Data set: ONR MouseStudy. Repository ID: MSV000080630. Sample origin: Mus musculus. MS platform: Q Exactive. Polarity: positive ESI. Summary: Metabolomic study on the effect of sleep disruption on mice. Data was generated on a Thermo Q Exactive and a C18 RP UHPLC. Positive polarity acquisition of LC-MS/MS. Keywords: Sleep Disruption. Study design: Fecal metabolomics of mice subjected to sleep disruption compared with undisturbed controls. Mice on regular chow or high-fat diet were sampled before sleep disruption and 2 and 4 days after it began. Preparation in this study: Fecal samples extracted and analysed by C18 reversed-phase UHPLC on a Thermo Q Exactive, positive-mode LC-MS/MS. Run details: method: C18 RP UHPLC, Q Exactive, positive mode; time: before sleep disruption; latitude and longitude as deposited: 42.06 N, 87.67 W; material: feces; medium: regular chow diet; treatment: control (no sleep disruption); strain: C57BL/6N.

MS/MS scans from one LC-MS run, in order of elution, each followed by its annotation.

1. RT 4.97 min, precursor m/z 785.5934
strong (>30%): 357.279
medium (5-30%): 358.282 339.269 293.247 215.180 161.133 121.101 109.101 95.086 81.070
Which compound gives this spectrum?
Composition C48H81O8+; not identified further. Class: Steroids and steroid derivatives.
Peak assignments: 81.070 = C6H9+; 95.086 = C7H11+; 109.101 = C8H13+; 161.133 = C12H17+; 215.180 = C16H23+; 293.247 = C19H33O2+; 339.269 = C24H35O+; 357.279 = C24H37O2+

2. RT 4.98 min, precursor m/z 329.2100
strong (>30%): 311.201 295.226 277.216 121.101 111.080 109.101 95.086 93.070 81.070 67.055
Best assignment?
The ion is best explained as C21H29O3+.
Peak assignments: 67.055 = C5H7+; 81.070 = C6H9+; 93.070 = C7H9+; 95.086 = C7H11+; 109.101 = C8H13+; 111.080 = C7H11O+; 311.201 = C21H27O2+ (loss of H2O)

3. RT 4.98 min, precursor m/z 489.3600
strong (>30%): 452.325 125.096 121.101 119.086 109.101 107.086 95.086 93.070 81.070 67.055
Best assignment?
Composition C30H49O5+; not identified further.
Peak assignments: 67.055 = C5H7+; 81.070 = C6H9+; 93.070 = C7H9+; 95.086 = C7H11+; 107.086 = C8H11+; 109.101 = C8H13+; 119.086 = C9H11+; 125.096 = C8H13O+; 452.325 = C30H44O3+•

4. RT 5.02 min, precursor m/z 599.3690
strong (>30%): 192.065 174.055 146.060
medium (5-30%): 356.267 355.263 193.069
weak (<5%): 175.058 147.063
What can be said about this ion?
C34H51N2O7+; most likely C34H47NO7 as [M+NH4]+. No structure assigned. Class: Steroids and steroid derivatives.
Peak assignments: 146.060 = C9H8NO+; 174.055 = C10H8NO2+; 192.065 = C10H10NO3+; 355.263 = C24H35O2+
Chance of each structure for C34H47NO7 [M+NH4]+: CC(CCC(=O)O)C1CCC2C3C(O)CC4CC(OC(=O)CC5C(=O)Nc6ccccc65)CCC4(C)C3CC(O)C12C (in silico), p=15%; none of these, p=85%

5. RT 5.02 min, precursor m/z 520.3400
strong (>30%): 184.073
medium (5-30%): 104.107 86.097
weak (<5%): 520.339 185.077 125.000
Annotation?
Fragments are those of a lysophosphatidylcholine. Mass fits LPC 18:2, C26H50NO7P, as [M+H]+. The chain is known only by its carbons and double bonds.
Peak assignments: 86.097 = C5H12N+; 104.107 = C5H14NO+; 125.000 = C2H6O4P+; 184.073 = C5H15NO4P+; 520.339 = precursor

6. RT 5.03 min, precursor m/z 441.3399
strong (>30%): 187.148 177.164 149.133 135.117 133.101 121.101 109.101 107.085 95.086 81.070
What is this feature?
Composition C29H45O3+; not identified further.
Peak assignments: 81.070 = C6H9+; 95.086 = C7H11+; 107.085 = C8H11+; 109.101 = C8H13+; 135.117 = C10H15+; 149.133 = C11H17+; 177.164 = C13H21+; 187.148 = C14H19+

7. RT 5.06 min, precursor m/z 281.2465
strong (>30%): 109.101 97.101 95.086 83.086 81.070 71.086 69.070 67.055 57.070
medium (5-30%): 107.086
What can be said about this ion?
Composition C18H33O2+; not identified further.
Peak assignments: 57.070 = C4H9+; 67.055 = C5H7+; 69.070 = C5H9+; 71.086 = C5H11+; 81.070 = C6H9+; 83.086 = C6H11+; 95.086 = C7H11+; 97.101 = C7H13+; 107.086 = C8H11+; 109.101 = C8H13+

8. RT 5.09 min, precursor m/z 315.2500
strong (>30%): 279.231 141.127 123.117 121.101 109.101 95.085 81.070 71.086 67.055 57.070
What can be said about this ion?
Composition C18H35O4+; not identified further. Another ion of the same compound would help confirm this.
Peak assignments: 57.070 = C4H9+; 67.055 = C5H7+; 71.086 = C5H11+; 81.070 = C6H9+; 95.085 = C7H11+; 109.101 = C8H13+; 123.117 = C9H15+; 141.127 = C9H17O+; 279.231 = C18H31O2+ (loss of 2 H2O)

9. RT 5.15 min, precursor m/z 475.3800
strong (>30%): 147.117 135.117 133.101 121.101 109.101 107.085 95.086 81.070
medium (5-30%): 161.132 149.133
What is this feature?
Composition C30H51O4+; not identified further.
Peak assignments: 81.070 = C6H9+; 95.086 = C7H11+; 107.085 = C8H11+; 109.101 = C8H13+; 135.117 = C10H15+; 147.117 = C11H15+; 149.133 = C11H17+; 161.132 = C12H17+

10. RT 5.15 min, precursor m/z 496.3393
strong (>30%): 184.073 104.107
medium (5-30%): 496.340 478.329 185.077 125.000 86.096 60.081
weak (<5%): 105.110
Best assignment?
Lipid: LPC 16:0 (C24H50NO7P, [M+H]+). The spectrum gives chain length, not branching or attachment site.
Peak assignments: 60.081 = C3H10N+; 86.096 = C5H12N+; 104.107 = C5H14NO+; 125.000 = C2H6O4P+; 184.073 = C5H15NO4P+; 478.329 = C24H49NO6P+ (loss of H2O); 496.340 = precursor

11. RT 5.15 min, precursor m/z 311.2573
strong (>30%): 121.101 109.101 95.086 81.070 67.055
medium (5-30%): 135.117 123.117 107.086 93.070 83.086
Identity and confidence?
Composition C19H35O3+; not identified further.
Peak assignments: 67.055 = C5H7+; 81.070 = C6H9+; 83.086 = C6H11+; 93.070 = C7H9+; 95.086 = C7H11+; 107.086 = C8H11+; 109.101 = C8H13+; 123.117 = C9H15+; 135.117 = C10H15+

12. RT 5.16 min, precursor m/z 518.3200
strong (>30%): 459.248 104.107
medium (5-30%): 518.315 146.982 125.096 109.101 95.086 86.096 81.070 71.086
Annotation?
C24H50NO7P, [M+Na]+: LPC 16:0 or an isomer (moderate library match). The spectrum gives chain length, not branching or attachment site.
Peak assignments: 71.086 = C5H11+; 81.070 = C6H9+; 86.096 = C5H12N+; 95.086 = C7H11+; 104.107 = C5H14NO+; 109.101 = C8H13+; 146.982 = C2H5NaO4P+; 459.248 = C21H41NaO7P+ (loss of C3H9N)

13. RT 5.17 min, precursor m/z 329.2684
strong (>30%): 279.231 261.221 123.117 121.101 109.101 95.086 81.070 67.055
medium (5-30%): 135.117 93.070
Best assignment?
C19H37O4+; most likely C19H36O4 as [M+H]+. No structure assigned.
Peak assignments: 67.055 = C5H7+; 81.070 = C6H9+; 93.070 = C7H9+; 95.086 = C7H11+; 109.101 = C8H13+; 123.117 = C9H15+; 135.117 = C10H15+; 261.221 = C18H29O+ (loss of CH8O3); 279.231 = C18H31O2+ (loss of CH6O2)

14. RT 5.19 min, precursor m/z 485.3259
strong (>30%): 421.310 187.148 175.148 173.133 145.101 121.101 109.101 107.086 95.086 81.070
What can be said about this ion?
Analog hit: Asiatic Acid | CC1CCC2(C(=O)O)CCC3(C)C(=CCC4C5(C)CC(O)C(O)C(C)(CO)C5CCC43C)C2C1C | [M+H-H2O]+ | delta +13.9793 | +O -H2. That gives C30H45O5+. Probably CH2 oxidized to a carbonyl; the site is not known. The link is tentative.
Peak assignments: 81.070 = C6H9+; 95.086 = C7H11+; 107.086 = C8H11+; 109.101 = C8H13+; 145.101 = C11H13+; 173.133 = C13H17+; 175.148 = C13H19+; 187.148 = C14H19+; 421.310 = C29H41O2+ (loss of CH2O2 + H2O)

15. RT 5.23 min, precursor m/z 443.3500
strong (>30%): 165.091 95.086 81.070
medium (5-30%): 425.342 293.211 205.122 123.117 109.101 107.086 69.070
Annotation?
Composition C29H47O3+; not identified further.
Peak assignments: 69.070 = C5H9+; 81.070 = C6H9+; 95.086 = C7H11+; 107.086 = C8H11+; 109.101 = C8H13+; 123.117 = C9H15+; 165.091 = C10H13O2+; 205.122 = C13H17O2+; 293.211 = C18H29O3+; 425.342 = C29H45O2+ (loss of H2O)

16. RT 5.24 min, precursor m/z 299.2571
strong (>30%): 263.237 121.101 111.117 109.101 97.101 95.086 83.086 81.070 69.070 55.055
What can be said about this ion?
Composition C18H35O3+; not identified further.
Peak assignments: 55.055 = C4H7+; 69.070 = C5H9+; 81.070 = C6H9+; 83.086 = C6H11+; 95.086 = C7H11+; 97.101 = C7H13+; 109.101 = C8H13+; 111.117 = C8H15+; 263.237 = C18H31O+ (loss of 2 H2O)

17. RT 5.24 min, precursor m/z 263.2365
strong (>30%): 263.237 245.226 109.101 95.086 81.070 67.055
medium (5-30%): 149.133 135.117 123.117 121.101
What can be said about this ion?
Composition C18H31O+; not identified further. Possibly an in-source product of 16.
Peak assignments: 67.055 = C5H7+; 81.070 = C6H9+; 95.086 = C7H11+; 109.101 = C8H13+; 123.117 = C9H15+; 135.117 = C10H15+; 149.133 = C11H17+; 245.226 = C18H29+ (loss of H2O); 263.237 = precursor

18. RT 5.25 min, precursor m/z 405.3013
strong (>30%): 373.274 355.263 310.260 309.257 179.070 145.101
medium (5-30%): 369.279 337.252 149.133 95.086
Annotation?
Formula C25H40O4, ion [M+H]+. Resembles methyl (3alpha)-3-hydroxy-12-oxocholan-24-oate (C12CC(=O)C3(C)C(C(C)CCC(=O)OC)CCC3C1CCC1CC(O)CCC12C) but not peak for peak; possibly an isomer.
Peak assignments: 95.086 = C7H11+; 145.101 = C11H13+; 149.133 = C11H17+; 309.257 = C23H33+ (loss of C2H8O4); 337.252 = C24H33O+ (loss of CH8O3); 355.263 = C24H35O2+ (loss of CH6O2); 369.279 = C25H37O2+ (loss of 2 H2O); 373.274 = C24H37O3+ (loss of CH4O)

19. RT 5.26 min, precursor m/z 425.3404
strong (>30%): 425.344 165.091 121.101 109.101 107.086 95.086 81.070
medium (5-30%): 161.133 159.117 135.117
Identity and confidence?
C29H45O2+; most likely C29H44O2 as [M+H]+. No structure assigned.
Peak assignments: 81.070 = C6H9+; 95.086 = C7H11+; 107.086 = C8H11+; 109.101 = C8H13+; 135.117 = C10H15+; 159.117 = C12H15+; 161.133 = C12H17+; 165.091 = C10H13O2+; 425.344 = precursor
Chance of each structure: alpha-Tocotrienol, CC(C)=CCCC(C)=CCCC(C)=CCCC1(C)CCc2c(C)c(O)c(C)c(C)c2O1 as [M+H]+, p=50%; C=C(CCC=C(C)CCC=C(C)CCC=C(C)C)CCc1c(C)c(O)c(C)c(C)c1O as [M+H]+, p=7%; CC(C)=CCCC(C)=CCCC(C)=CCCC(C)(O)CCc1c(C)c(O)c(C)c(C)c1O as [M+H-H2O]+, p=5%; C=CC(=C(C)CCC=C(C)CCCC(C)C)C1(C)CCc2c(C)c(O)c(C)c(C)c2O1 as [M+H]+, p=4%; CC(C)=CCCC(C)=CCCC(C)=CCCC(C)(O)CCc1c(C)c(C)c(O)c(O)c1C as [M+H-H2O]+, p=4%; none of these, p=30%

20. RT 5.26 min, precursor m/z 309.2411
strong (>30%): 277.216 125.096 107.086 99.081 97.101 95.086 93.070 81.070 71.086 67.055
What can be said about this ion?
Composition C19H33O3+; not identified further. Class: Fatty Acyls.
Peak assignments: 67.055 = C5H7+; 71.086 = C5H11+; 81.070 = C6H9+; 93.070 = C7H9+; 95.086 = C7H11+; 97.101 = C7H13+; 99.081 = C6H11O+; 107.086 = C8H11+; 125.096 = C8H13O+; 277.216 = C18H29O2+ (loss of CH4O)
